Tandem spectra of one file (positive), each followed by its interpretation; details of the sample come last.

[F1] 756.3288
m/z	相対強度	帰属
93.0700	7	C7H9+
95.0491	4	C6H7O+
97.0649	8	C6H9O+
99.0441	4	C5H7O2+
105.0699	19	C8H9+
109.0648	5	C7H9O+
121.0648	25	C8H9O+
125.0600	6	C7H9O2+
133.0648	17	C9H9O+
143.0702	6	C7H11O3+
145.1012	36	C11H13+
159.0809	8	C11H11O+
159.1170	17	C12H15+
161.0964	5	C11H13O+
163.1116	14	C11H15O+
169.1011	6	C13H13+
173.0963	74	C12H13O+
187.1119	51	C13H15O+
189.1271	5	C13H17O+
193.1225	25	C12H17O2+
197.0965	14	C14H13O+
205.1225	65	C13H17O2+
215.1069	100	C14H15O2+
233.1174	61	C14H17O3+
337.1284	17	C17H21O7+
355.1384	12	C17H23O8+
463.2857	5	C30H39O4+
481.2942	12	C30H41O5+
499.1820	5
499.3027	5
Result: C32H54NO19+ fits the precursor and fragments; [M+NH4]+ of C32H50O19. Structure not assigned. Retention 3.3 min.

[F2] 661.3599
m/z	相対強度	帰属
85.0287	17	C4H5O2+
95.0857	6	C7H11+
97.0287	6	C5H5O2+
97.0647	6	C6H9O+
107.0856	11	C8H11+
109.1016	8	C8H13+
111.0806	100	C7H11O+
123.0802	26	C8H11O+
135.0805	11	C9H11O+
139.0754	30	C8H11O2+
145.1010	14	C11H13+
147.1167	9	C11H15+
149.0964	10	C10H13O+
159.1168	12	C12H15+
165.0911	16	C10H13O2+
171.1169	6	C13H15+
175.1119	6	C12H15O+
187.1118	18	C13H15O+
189.1275	27	C13H17O+
223.1488	5	C17H19+
227.1439	5	C16H19O+
237.1628	5
255.1743	4	C18H23O+
263.1797	5	C20H23+
265.1596	5	C19H21O+
279.1755	4	C20H23O+
283.1687	5	C19H23O2+
323.2014	5	C22H27O2+
327.1962	4	C21H27O3+
341.2113	5	C22H29O3+
369.2058	16	C23H29O4+
387.2180	10	C23H31O5+
421.2733	6	C28H37O3+
439.2841	10	C28H39O4+
463.2835	17	C30H39O4+ (loss of C6H14O7)
481.2959	25	C30H41O5+ (loss of C6H12O6)
Result: Ion formula C36H53O11+; adduct and structure open. Likely class: Steroids and steroid derivatives. (p = 1.00). Retention 3.0 min.

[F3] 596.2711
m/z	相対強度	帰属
96.0444	11
145.0285	14	C9H5O2+
177.0547	100	C10H9O3+
321.0975	4	C16H17O7+
339.1069	7	C16H19O8+
Result: Ion C29H42NO12+, likely [M+NH4]+ of C29H38O12; structure open. (p = 0.96). Retention 3.0 min.

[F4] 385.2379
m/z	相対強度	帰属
95.0856	12	C7H11+
97.0650	21	C6H9O+
107.0855	26	C8H11+
119.0855	22	C9H11+
135.0804	37	C9H11O+
137.0962	24	C9H13O+
145.1014	27	C11H13+
147.1169	51	C11H15+
149.0961	21	C10H13O+
157.1013	26	C12H13+
159.1166	11	C12H15+
161.1327	11	C12H17+
171.1172	13	C13H15+
173.0955	11	C12H13O+
175.1120	29	C12H15O+
179.1067	10	C11H15O2+
181.1013	28	C14H13+
189.1270	50	C13H17O+ (loss of C11H16O3)
195.1167	25	C15H15+ (loss of C9H18O4)
207.1166	20	C16H15+ (loss of C8H18O4)
209.1325	27	C16H17+ (loss of C8H16O4)
221.1327	20	C17H17+ (loss of C7H16O4)
223.1484	54	C17H19+ (loss of C7H14O4)
233.1323	13
247.1489	11
249.1643	35	C19H21+ (loss of C5H12O4)
265.1588	20	C19H21O+ (loss of C5H12O3)
289.1954	12	C22H25+ (loss of C2H8O4)
291.1739	38	C21H23O+ (loss of C3H10O3)
307.2041	41
325.2162	91	C22H29O2+ (loss of C2H4O2)
341.2118	41	C22H29O3+ (loss of C2H4O)
343.2281	59	C22H31O3+ (loss of C2H2O)
349.2165	32	C24H29O2+ (loss of 2 H2O)
367.2263	70	C24H31O3+ (loss of H2O)
385.2383	100	precursor
Result: Ion formula C24H33O4+; adduct and structure open. Likely class: Steroids and steroid derivatives. May be an in-source fragment. (p = 1.00). Retention 3.2 min.

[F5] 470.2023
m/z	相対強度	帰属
85.0286	9	C4H5O2+
97.0284	5	C5H5O2+
105.0336	100	C7H5O+
127.0389	11	C6H7O3+
159.1169	11	C12H15+
187.1119	66	C13H15O+
205.1224	29	C13H17O2+
Result: Ion C22H32NO10+, likely [M+NH4]+ of C22H28O10; structure open. (p = 0.71). Retention 3.4 min.

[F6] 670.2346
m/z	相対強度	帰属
99.0440	5	C5H7O2+
105.0701	21	C8H9+
121.0648	14	C8H9O+
133.0649	12	C9H9O+
145.1010	43	C11H13+
159.1173	23	C12H15+
169.1004	4	C13H13+
173.0964	64	C12H13O+
187.1118	45	C13H15O+
197.0964	14	C14H13O+
205.1225	55	C13H17O2+
215.1070	100	C14H15O2+
233.1175	54	C14H17O3+
337.1283	5	C17H21O7+
355.1402	4	C17H23O8+
Result: Best ion formula, uncertain: C30H40NO16+. (p = 0.62). Retention 3.5 min.

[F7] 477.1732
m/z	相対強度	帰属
245.0630	5	C8H14NaO7+
289.0531	4	C9H14NaO9+ (loss of C13H16O)
391.1731	16	C19H28NaO7+ (loss of C3H2O3)
433.1834	64	C21H30NaO8+ (loss of CO2)
477.1735	100	precursor
Result: Ion C22H30NaO10+, likely [M+Na]+ of C22H30O10; structure open. (p = 0.94). Retention 3.2 min.

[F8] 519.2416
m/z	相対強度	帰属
271.1880	28	C13H28NaO4+
299.1826	12	C14H28NaO5+
415.2314	10
433.2411	34	C19H38NaO9+ (loss of C3H2O3)
475.2516	100	C21H40NaO10+ (loss of CO2)
519.2414	86	precursor
Result: Ion C22H40NaO12+, likely [M+Na]+ of C22H40O12; structure open. (p = 0.97). Retention 3.5 min.

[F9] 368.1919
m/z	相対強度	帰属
81.0337	13	C5H5O+
85.0285	98	C4H5O2+
87.0078	36	C3H3O3+
97.0285	36	C5H5O2+
99.0441	15	C5H7O2+
105.0183	96	C3H5O4+
109.0285	34	C6H5O2+
127.0390	100	C6H7O3+
129.0181	4	C5H5O4+
145.0496	38	C6H9O4+
159.0289	20	C6H7O5+
189.0394	5	C7H9O6+ (loss of C8H21NO3)
231.0500	25
249.0607	4
Result: Ion C15H30NO9+, likely [M+NH4]+ of C15H26O9; structure open. (p = 1.00). Retention 3.0 min.
Possible structures for C15H26O9 [M+NH4]+ (probability): CCCCCCOC1OC(COC(=O)CC(=O)O)C(O)C(O)C1O (in silico): 18% | none of these: 82%

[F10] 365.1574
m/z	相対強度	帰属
93.0699	2	C7H9+
95.0856	1	C7H11+
127.0000	10	C3H4NaO4+
217.1567	5	C13H22NaO+ (loss of C4H4O6)
261.1462	28	C14H22NaO3+ (loss of C3H4O4)
279.1562	8	C14H24NaO4+ (loss of C3H2O3)
321.1674	13	C16H26NaO5+ (loss of CO2)
365.1571	100	precursor
Result: Ion C17H26NaO7+, likely [M+Na]+ of C17H26O7; structure open. (p = 1.00). Retention 3.4 min.

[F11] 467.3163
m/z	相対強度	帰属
81.0221	6
81.0701	29	C6H9+
83.0856	8	C6H11+
95.0492	9	C6H7O+
95.0856	13	C7H11+
105.0697	9	C8H9+
107.0856	10	C8H11+
109.0655	8	C7H9O+
109.1013	100	C8H13+
113.0096	6
118.1086	7
119.0852	7	C9H11+
121.1011	9	C9H13+
123.1167	28	C9H15+
133.1014	7	C10H13+
135.0810	12	C9H11O+
135.1172	7	C10H15+
145.1011	12	C11H13+
147.1170	24	C11H15+
149.0963	38	C10H13O+
151.1123	49	C10H15O+
154.0157	7
154.8084	6
157.1018	8	C12H13+
159.1179	22	C12H15+
173.1316	8	C13H17+
189.1275	25	C13H17O+
201.1635	10	C15H21+
237.1639	9	C18H21+
241.1603	7
248.8694	8
431.2961	9	C30H39O2+ (loss of 2 H2O)
449.3054	24	C30H41O3+ (loss of H2O)
467.3176	45	precursor
Result: Ion formula C30H43O4+; adduct and structure open. (p = 0.97). Retention 3.2 min.

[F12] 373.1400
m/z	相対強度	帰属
108.0809	8	C7H10N+
136.0757	9	C8H10NO+
188.0344	6	C10H6NO3+ (loss of C9H15NO3)
206.0450	100	C10H8NO4+ (loss of C9H13NO2)
267.1129	6	C16H15N2O2+ (loss of C3H6O4)
295.1076	24	C17H15N2O3+ (loss of C2H6O3)
313.1177	18	C17H17N2O4+ (loss of C2H4O2)
323.1025	15	C18H15N2O4+ (loss of CH6O2)
341.1135	47	C18H17N2O5+ (loss of CH4O)
359.1241	60	C18H19N2O6+ (loss of CH2)
Result: Ion formula C19H21N2O6+; adduct and structure open. (p = 0.97). Retention 3.1 min.

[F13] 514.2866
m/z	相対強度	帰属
85.0286	15	C4H5O2+
87.0077	4	C3H3O3+
97.0287	8	C5H5O2+
101.0962	5	C6H13O+
105.0182	6	C3H5O4+
109.0285	7	C6H5O2+
115.1118	45	C7H15O+
117.0911	18	C6H13O2+
127.0389	14	C6H7O3+
145.0495	5	C6H9O4+
173.1538	71	C10H21O2+
249.2061	100	C13H29O4+
470.2733	16
Result: Ion C22H44NO12+, likely [M+NH4]+ of C22H40O12; structure open. (p = 0.95). Retention 3.5 min.

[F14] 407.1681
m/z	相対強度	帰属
90.8654	5
127.0003	50	C3H4NaO4+
142.0143	5
147.9777	4
157.1010	5	C12H13+
179.0492	4	C13H7O+
185.9826	4
241.1573	6	C15H22NaO+ (loss of C4H6O7)
259.1669	18	C15H24NaO2+ (loss of C4H4O6)
285.1459	21	C16H22NaO3+ (loss of C3H6O5)
303.1557	45	C16H24NaO4+ (loss of C3H4O4)
321.1636	5
352.1235	5
363.1773	25	C18H28NaO6+ (loss of CO2)
389.1570	34	C19H26NaO7+ (loss of H2O)
407.1667	100	precursor
Result: Ion C19H28NaO8+, likely [M+Na]+ of C19H28O8; structure open. (p = 0.99). Retention 3.1 min.

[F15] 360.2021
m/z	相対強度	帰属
79.0544	18	C6H7+
81.0701	22	C6H9+
83.0856	4	C6H11+
85.0649	93	C5H9O+
91.0541	5	C7H7+
93.0700	61	C7H9+
95.0856	40	C7H11+
97.0648	6	C6H9O+
105.0699	21	C8H9+
107.0856	49	C8H11+
109.0651	5	C7H9O+
109.1014	4	C8H13+
111.0806	11	C7H11O+
119.0856	21	C9H11+
121.0651	5	C8H9O+
121.1012	48	C9H13+
123.0801	4	C8H11O+
125.0961	4	C8H13O+
133.1012	14	C10H13+
139.0754	17	C8H11O2+
139.1116	5	C9H15O+
143.0854	7	C11H11+
149.1325	4	C11H17+
159.1171	14	C12H15+
161.1326	100	C12H17+ (loss of C5H13NO7)
165.0911	6	C10H13O2+ (loss of C7H17NO5)
175.1480	16	C13H19+ (loss of C4H11NO7)
179.1429	4	C12H19O+ (loss of C5H11NO6)
185.1326	21	C14H17+ (loss of C3H13NO7)
203.1432	38	C14H19O+ (loss of C3H11NO6)
221.1539	70	C14H21O2+ (loss of C3H9NO5)
239.1645	8	C14H23O3+ (loss of C3H7NO4)
Result: Ion C17H30NO7+, likely [M+NH4]+ of C17H26O7; structure open. Another ion of the same compound would help confirm this. (p = 0.92). Retention 3.4 min.

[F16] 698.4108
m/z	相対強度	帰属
95.0857	23	C7H11+
111.0807	14	C7H11O+
113.0960	100	C7H13O+
119.0852	5	C9H11+
121.1012	5	C9H13+
123.0806	18	C8H11O+
133.1015	4	C10H13+
135.0801	5	C9H11O+
139.0750	6	C8H11O2+
141.0907	5	C8H13O2+
145.1012	12	C11H13+
147.1169	13	C11H15+
149.0962	14	C10H13O+
163.1115	10	C11H15O+
167.1069	20	C10H15O2+
171.1170	5	C13H15+
173.0968	5	C12H13O+
185.1171	5	C10H17O3+
187.1117	6	C13H15O+
189.1274	17	C13H17O+
241.1593	5	C17H21O+
423.2904	6
447.2891	14
465.3006	32
483.3102	78
501.3216	68	C30H45O6+ (loss of C6H15NO6)
Result: Ion C36H60NO12+, likely [M+NH4]+ of C36H56O12; structure open. Likely class: Steroids and steroid derivatives. (p = 0.97). Retention 3.2 min.
Possible structures for C36H56O12 [M+NH4]+ (probability): CC(C)(O)CCC(=O)C(C)(O)C1C(O)CC2(C)C3CC=C4C(CC(OC5OC(CO)C(O)C(O)C5O)C(=O)C4(C)C)C3(C)C(=O)CC12C: 13% | none of these: 87%

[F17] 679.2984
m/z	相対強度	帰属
108.0807	14	C7H10N+
122.0601	10	C7H8NO+
122.0962	8	C8H12N+
136.0757	5	C8H10NO+
140.0705	15	C7H10NO2+
150.0914	100	C9H12NO+
158.0814	14	C7H12NO3+
164.0706	35	C9H10NO2+
172.0394	15	C10H6NO2+
182.0813	36	C9H12NO3+
190.0499	8	C10H8NO3+
204.0656	52	C11H10NO3+
257.1293	6	C15H17N2O2+
278.0656	9	C13H12NO6+
281.1264	6
285.1230	12	C16H17N2O3+
293.0920	9	C17H13N2O3+
301.1178	5	C16H17N2O4+
302.1202	5	C8H20N3O9+
303.1334	18	C16H19N2O4+
309.1232	29	C18H17N2O3+
313.1179	4	C17H17N2O4+
321.1430	6
325.1182	12	C18H17N2O4+
327.1338	8	C18H19N2O4+
335.1017	9	C19H15N2O4+
340.1058	5
341.1134	13	C18H17N2O5+
341.1501	8	C19H21N2O4+
353.1138	21	C19H17N2O5+
385.1407	6	C20H21N2O6+
449.1942	5
462.2037	8
472.1886	5
490.1975	80	C27H28N3O6+ (loss of C8H15NO4)
522.2219	9
Result: Ion C35H43N4O10+, likely [M+H]+ of C35H42N4O10; structure open. (p = 0.92). Retention 3.4 min.

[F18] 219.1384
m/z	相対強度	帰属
81.0701	6	C6H9+ (loss of C8H10O2)
105.0699	8	C8H9+ (loss of C6H10O2)
117.0701	8	C9H9+ (loss of C5H10O2)
119.0856	9	C9H11+ (loss of C5H8O2)
131.0856	20	C10H11+ (loss of C4H8O2)
145.1016	8	C11H13+ (loss of C3H6O2)
157.1015	4	C12H13+ (loss of C2H6O2)
159.1170	100	C12H15+ (loss of C2H4O2)
173.1328	25	C13H17+ (loss of CH2O2)
219.1382	43	precursor
Result: Ion formula C14H19O2+; adduct and structure open. (p = 1.00). Retention 3.4 min.

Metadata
Source: Cucumis melo
Instrument: Q Exactive
Study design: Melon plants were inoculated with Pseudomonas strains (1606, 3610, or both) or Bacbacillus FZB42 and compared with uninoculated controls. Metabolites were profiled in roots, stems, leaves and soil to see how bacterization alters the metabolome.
Run details: material: leaf 5; treatment: Pseudomonas 1606
Dataset: bacterized plants
MassIVE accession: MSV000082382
